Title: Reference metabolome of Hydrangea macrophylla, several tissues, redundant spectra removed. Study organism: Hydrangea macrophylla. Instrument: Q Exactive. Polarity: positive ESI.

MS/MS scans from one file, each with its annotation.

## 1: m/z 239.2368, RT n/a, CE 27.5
strong (>30%): 57.0708 [C4H9+ loss of C12H22O] 67.0551 [C5H7+ loss of C11H24O] 71.0863 [C5H11+ loss of C11H20O] 81.0705 [C6H9+ loss of C10H22O] 85.1018 [C6H13+ loss of C10H18O] 95.0861 [C7H11+ loss of C9H20O]
medium (5-30%): 55.0551 [C4H7+ loss of C12H24O] 69.0707 [C5H9+ loss of C11H22O] 79.0548 [C6H7+ loss of C10H24O] 83.0862 [C6H11+ loss of C10H20O] 85.0655 [C5H9O+ loss of C11H22] 97.1017 [C7H13+ loss of C9H18O] 109.1016 [C8H13+ loss of C8H18O] 123.1170 [C9H15+ loss of C7H16O]
Best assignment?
Composition C16H31O+; not identified further.

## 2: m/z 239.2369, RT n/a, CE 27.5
strong (>30%): 57.0708 [C4H9+ loss of C12H22O] 67.0551 [C5H7+ loss of C11H24O] 71.0863 [C5H11+ loss of C11H20O] 81.0706 [C6H9+ loss of C10H22O] 83.0862 [C6H11+ loss of C10H20O] 85.1018 [C6H13+ loss of C10H18O] 95.0861 [C7H11+ loss of C9H20O]
medium (5-30%): 55.0551 [C4H7+ loss of C12H24O] 69.0707 [C5H9+ loss of C11H22O] 97.1017 [C7H13+ loss of C9H18O] 109.1015 [C8H13+ loss of C8H18O] 123.1171 [C9H15+ loss of C7H16O]
weak (<5%): 79.0549 [C6H7+ loss of C10H24O] 85.0654 [C5H9O+ loss of C11H22]
What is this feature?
Composition C16H31O+; not identified further.

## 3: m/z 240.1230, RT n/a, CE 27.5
strong (>30%): 166.0865 [C9H12NO2+ loss of C3H6O2] 240.1230 [precursor]
medium (5-30%): 164.0707 [C9H10NO2+ loss of C3H8O2] 166.0502 [C8H8NO3+ loss of C4H10O] 196.0970 [C10H14NO3+ loss of C2H4O] 208.0969 [C11H14NO3+ loss of CH4O] 210.1124 [C11H16NO3+ loss of CH2O]
weak (<5%): 106.0657 [C7H8N+ loss of C5H10O4] 120.0810 [C8H10N+ loss of C4H8O4] 134.0601 [C8H8NO+ loss of C4H10O3] 138.0549 [C7H8NO2+ loss of C5H10O2] 165.0784 [C9H11NO2+•] 209.1047 [C11H15NO3+•] 210.0767 [C10H12NO4+ loss of C2H6]
Which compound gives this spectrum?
Composition C12H18NO4+; not identified further.

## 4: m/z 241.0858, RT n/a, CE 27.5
strong (>30%): 67.0551 [C5H7+ loss of C10H6O3] 79.0549 [C6H7+ loss of C9H6O3] 89.0392 [C7H5+ loss of C8H8O3] 95.0497 [C6H7O+ loss of C9H6O2] 117.0338 [C8H5O+ loss of C7H8O2] 135.0441 [C8H7O2+ loss of C7H6O] 145.0285 [C9H5O2+ loss of C6H8O] 163.0391 [C9H7O3+ loss of C6H6] 241.0861 [precursor]
medium (5-30%): 83.0498 [C5H7O+ loss of C10H6O2] 134.0363 [C8H6O2+•] 167.0856 [C13H11+ loss of C2H2O3] 195.0807 [C14H11O+ loss of CH2O2] 199.0755 [C13H11O2+ loss of C2H2O]
Which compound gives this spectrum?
Composition C15H13O3+; not identified further.

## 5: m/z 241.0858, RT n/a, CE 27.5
strong (>30%): 67.0550 [C5H7+ loss of C10H6O3] 79.0549 [C6H7+ loss of C9H6O3] 89.0391 [C7H5+ loss of C8H8O3] 95.0496 [C6H7O+ loss of C9H6O2] 117.0338 [C8H5O+ loss of C7H8O2] 135.0441 [C8H7O2+ loss of C7H6O] 145.0284 [C9H5O2+ loss of C6H8O] 163.0390 [C9H7O3+ loss of C6H6] 241.0859 [precursor]
medium (5-30%): 53.0394 [C4H5+ loss of C11H8O3] 134.0363 [C8H6O2+•] 167.0856 [C13H11+ loss of C2H2O3] 195.0804 [C14H11O+ loss of CH2O2] 199.0753 [C13H11O2+ loss of C2H2O]
Annotation?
Composition C15H13O3+; not identified further.

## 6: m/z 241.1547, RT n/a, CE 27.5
strong (>30%): 241.1546 [precursor]
medium (5-30%): 58.0660 [C3H8N+ loss of C9H13NO3] 84.0814 [C5H10N+ loss of C7H11NO3] 196.0970 [C10H14NO3+ loss of C2H7N]
weak (<5%): 70.0659 [C4H8N+ loss of C8H13NO3] 98.0970 [C6H12N+ loss of C6H9NO3] 128.1071 [C7H14NO+ loss of C5H7NO2] 144.1022 [C7H14NO2+ loss of C5H7NO] 168.1019 [C9H14NO2+ loss of C3H7NO] 205.1337 [C12H17N2O+ loss of 2 H2O] 223.1443 [C12H19N2O2+ loss of H2O]
Best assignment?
Composition C12H21N2O3+; not identified further.
Chance of each structure: 0.30 N,N-dimethyl-prolyl-proline, C[N+]1(C)CCCC1C(=O)N1CCCC1C(=O)O as [M]+ | 0.03 CN(C)CCC=CC(=O)N1CCCC1C(=O)O as [M+H]+ (in silico) | 0.67 something else

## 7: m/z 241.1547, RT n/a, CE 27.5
strong (>30%): 241.1547 [precursor]
medium (5-30%): 58.0660 [C3H8N+ loss of C9H13NO3] 84.0814 [C5H10N+ loss of C7H11NO3] 196.0970 [C10H14NO3+ loss of C2H7N]
weak (<5%): 70.0659 [C4H8N+ loss of C8H13NO3] 85.0291 [C4H5O2+ loss of C8H16N2O] 97.0287 [C5H5O2+ loss of C7H16N2O] 98.0968 [C6H12N+ loss of C6H9NO3] 100.0762 [C5H10NO+ loss of C7H11NO2] 128.1072 [C7H14NO+ loss of C5H7NO2] 144.1020 [C7H14NO2+ loss of C5H7NO] 168.1019 [C9H14NO2+ loss of C3H7NO] 205.1339 [C12H17N2O+ loss of 2 H2O] 223.1442 [C12H19N2O2+ loss of H2O]
Best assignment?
Composition C12H21N2O3+; not identified further.
Chance of each structure: 0.30 N,N-dimethyl-prolyl-proline, C[N+]1(C)CCCC1C(=O)N1CCCC1C(=O)O as [M]+ | 0.03 CN(C)CCC=CC(=O)N1CCCC1C(=O)O as [M+H]+ (in silico) | 0.67 something else

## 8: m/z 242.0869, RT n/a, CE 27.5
strong (>30%): 56.9657 58.0660 83.0610 115.0392 [C5H7O3+ loss of C2H9NO5] 157.0134 [C6H5O5+ loss of CH11NO3] 189.0394 [C7H9O6+ loss of 2 H2O + NH3]
medium (5-30%): 57.0344 [C3H5O+ loss of C4H11NO7] 61.0293 [C2H5O2+ loss of C5H11NO6] 73.0292 [C3H5O2+ loss of C4H11NO6] 80.0502 85.0289 [C4H5O2+ loss of C3H11NO6] 98.9757 101.0239 [C4H5O3+ loss of C3H11NO5] 129.0184 [C5H5O4+ loss of C2H11NO4]
Which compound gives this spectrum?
Composition C7H16NO8+; not identified further.

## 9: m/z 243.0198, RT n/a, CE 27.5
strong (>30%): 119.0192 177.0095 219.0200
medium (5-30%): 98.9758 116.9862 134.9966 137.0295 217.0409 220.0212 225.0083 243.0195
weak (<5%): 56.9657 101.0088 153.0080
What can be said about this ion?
Not annotated.

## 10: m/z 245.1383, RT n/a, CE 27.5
strong (>30%): 55.0551 [C4H7+ loss of C8H14O5] 57.0344 [C3H5O+ loss of C9H16O4] 83.0862 [C6H11+ loss of C6H10O5] 97.1017 [C7H13+ loss of C5H8O5] 125.0963 [C8H13O+ loss of C4H8O4] 189.1122 [C9H17O4+ loss of C3H4O] 245.1380 [precursor]
medium (5-30%): 67.0550 [C5H7+ loss of C7H14O5] 69.0707 [C5H9+ loss of C7H12O5] 79.0549 [C6H7+ loss of C6H14O5] 81.0706 [C6H9+ loss of C6H12O5] 91.0549 [C7H7+ loss of C5H14O5] 93.0705 [C7H9+ loss of C5H12O5] 107.0859 [C8H11+ loss of C4H10O5]
What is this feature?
Composition C12H21O5+; not identified further.

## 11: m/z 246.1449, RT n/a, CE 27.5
strong (>30%): 69.0707 [C5H9+ loss of C5H11N3O4] 86.0971 [C5H12N+ loss of C5H8N2O4] 87.0559 [C3H7N2O+ loss of C7H13NO3] 110.0240 [C5H4NO2+ loss of C5H16N2O2] 113.1077 [C6H13N2+ loss of C4H7NO4] 120.0811 [C8H10N+ loss of C2H10N2O4] 141.1023 [C7H13N2O+ loss of C3H7NO3] 166.0865 [C9H12NO2+ loss of CH8N2O2] 187.1079 [C8H15N2O3+ loss of C2H5NO] 212.0918 229.1182 [C10H17N2O4+ loss of NH3]
medium (5-30%): 84.0815 [C5H10N+ loss of C5H10N2O4] 98.0242 [C4H4NO2+ loss of C6H16N2O2] 200.1401 [C9H18N3O2+ loss of CH2O2]
Identity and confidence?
C10H20N3O4+; most likely C10H19N3O4 as [M+H]+. No structure assigned. Likely class: Carboxylic acids and derivatives.
Chance of each structure for C10H19N3O4 [M+H]+: 0.18 Asparaginyl-Isoleucine, CCC(C)C(NC(=O)C(N)CC(N)=O)C(=O)O | 0.04 Asn-Leu, CC(C)CC(NC(=O)C(N)CC(N)=O)C(=O)O | 0.78 something else

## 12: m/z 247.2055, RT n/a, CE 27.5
strong (>30%): 93.0704 [C7H9+ loss of C10H18O] 247.2057 [precursor]
medium (5-30%): 55.0551 [C4H7+ loss of C13H20O] 67.0550 [C5H7+ loss of C12H20O] 69.0707 [C5H9+ loss of C12H18O] 79.0549 [C6H7+ loss of C11H20O] 81.0706 [C6H9+ loss of C11H18O] 91.0548 [C7H7+ loss of C10H20O] 95.0861 [C7H11+ loss of C10H16O] 105.0703 [C8H9+ loss of C9H18O] 107.0859 [C8H11+ loss of C9H16O] 119.0858 [C9H11+ loss of C8H16O] 121.1014 [C9H13+ loss of C8H14O] 135.1170 [C10H15+ loss of C7H12O]
Which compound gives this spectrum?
Composition C17H27O+; not identified further.

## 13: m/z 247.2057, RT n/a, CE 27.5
strong (>30%): 67.0550 [C5H7+ loss of C12H20O] 79.0550 [C6H7+ loss of C11H20O] 81.0706 [C6H9+ loss of C11H18O] 93.0705 [C7H9+ loss of C10H18O] 95.0861 [C7H11+ loss of C10H16O] 107.0860 [C8H11+ loss of C9H16O] 247.2059 [precursor]
medium (5-30%): 55.0552 [C4H7+ loss of C13H20O] 69.0707 [C5H9+ loss of C12H18O] 91.0548 [C7H7+ loss of C10H20O] 105.0704 [C8H9+ loss of C9H18O] 119.0858 [C9H11+ loss of C8H16O] 121.1015 [C9H13+ loss of C8H14O] 135.1171 [C10H15+ loss of C7H12O]
What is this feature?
Composition C17H27O+; not identified further.

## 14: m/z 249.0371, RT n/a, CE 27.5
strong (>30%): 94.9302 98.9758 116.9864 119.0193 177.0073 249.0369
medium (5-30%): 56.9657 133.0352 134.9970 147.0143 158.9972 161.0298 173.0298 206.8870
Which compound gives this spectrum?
No annotation.

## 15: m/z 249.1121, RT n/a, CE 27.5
strong (>30%): 249.1122 [precursor]
medium (5-30%): 91.0548 [C7H7+ loss of C7H10O4] 128.0623 [C10H8+•] 129.0701 [C10H9+ loss of C4H8O4] 131.0857 [C10H11+ loss of C4H6O4] 141.0699 [C11H9+ loss of C3H8O4] 144.0570 [C10H8O+•] 157.0648 [C11H9O+ loss of C3H8O3] 159.0806 [C11H11O+ loss of C3H6O3] 161.0962 [C11H13O+ loss of C3H4O3] 170.0728 [C12H10O+•] 187.0754 [C12H11O2+ loss of C2H6O2] 189.0911 [C12H13O2+ loss of C2H4O2] 204.0785 [C12H12O3+•]
Best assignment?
Composition C14H17O4+; not identified further.

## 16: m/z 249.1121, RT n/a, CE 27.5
strong (>30%): 249.1122 [precursor]
medium (5-30%): 91.0549 [C7H7+ loss of C7H10O4] 128.0622 [C10H8+•] 129.0701 [C10H9+ loss of C4H8O4] 131.0857 [C10H11+ loss of C4H6O4] 141.0699 [C11H9+ loss of C3H8O4] 144.0569 [C10H8O+•] 157.0649 [C11H9O+ loss of C3H8O3] 159.0806 [C11H11O+ loss of C3H6O3] 161.0963 [C11H13O+ loss of C3H4O3] 170.0727 [C12H10O+•] 187.0754 [C12H11O2+ loss of C2H6O2] 189.0912 [C12H13O2+ loss of C2H4O2] 204.0783 [C12H12O3+•]
What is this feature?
Composition C14H17O4+; not identified further.

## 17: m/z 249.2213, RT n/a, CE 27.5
strong (>30%): 67.0550 [C5H7+ loss of C12H22O] 81.0342 [C5H5O+ loss of C12H24] 81.0705 [C6H9+ loss of C11H20O] 95.0860 [C7H11+ loss of C10H18O] 109.1015 [C8H13+ loss of C9H16O] 137.0960 [C9H13O+ loss of C8H16] 249.2213 [precursor]
medium (5-30%): 55.0551 [C4H7+ loss of C13H22O] 69.0707 [C5H9+ loss of C12H20O] 79.0549 [C6H7+ loss of C11H22O] 91.0547 [C7H7+ loss of C10H22O] 93.0704 [C7H9+ loss of C10H20O] 95.0497 [C6H7O+ loss of C11H22] 119.0856 [C9H11+ loss of C8H18O]
Best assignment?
Composition C17H29O+; not identified further.

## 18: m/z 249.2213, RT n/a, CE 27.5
strong (>30%): 67.0551 [C5H7+ loss of C12H22O] 79.0550 [C6H7+ loss of C11H22O] 81.0706 [C6H9+ loss of C11H20O] 93.0705 [C7H9+ loss of C10H20O] 95.0861 [C7H11+ loss of C10H18O] 249.2213 [precursor]
medium (5-30%): 69.0707 [C5H9+ loss of C12H20O] 91.0547 [C7H7+ loss of C10H22O] 105.0705 [C8H9+ loss of C9H20O] 107.0860 [C8H11+ loss of C9H18O] 109.1016 [C8H13+ loss of C9H16O] 133.1015 [C10H13+ loss of C7H16O] 137.1325 [C10H17+ loss of C7H12O] 231.2110 [C17H27+ loss of H2O]
Which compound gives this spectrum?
Composition C17H29O+; not identified further.

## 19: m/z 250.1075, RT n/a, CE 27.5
strong (>30%): 162.0914 [C10H12NO+ loss of C3H4O3] 250.1074 [precursor]
medium (5-30%): 98.9846 118.0654 [C8H8N+ loss of C5H8O4] 136.0618 146.0602 [C9H8NO+ loss of C4H8O3] 190.0863 [C11H12NO2+ loss of C2H4O2] 206.0812 [C11H12NO3+ loss of C2H4O] 218.0812 [C12H12NO3+ loss of CH4O]
weak (<5%): 148.0757 [C9H10NO+ loss of C4H6O3] 174.0550 [C10H8NO2+ loss of C3H8O2] 176.0702 [C10H10NO2+ loss of C3H6O2] 192.1015 [C11H14NO2+ loss of C2H2O2] 220.0968 [C12H14NO3+ loss of CH2O]
What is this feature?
Composition C13H16NO4+; not identified further.

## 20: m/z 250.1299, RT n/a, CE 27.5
strong (>30%): 136.0619 [C5H6N5+ loss of C6H10O2] 250.1300 [precursor]
weak (<5%): 98.9847
Identity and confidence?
C11H16N5O2+; most likely C11H15N5O2 as [M+H]+. No structure assigned.
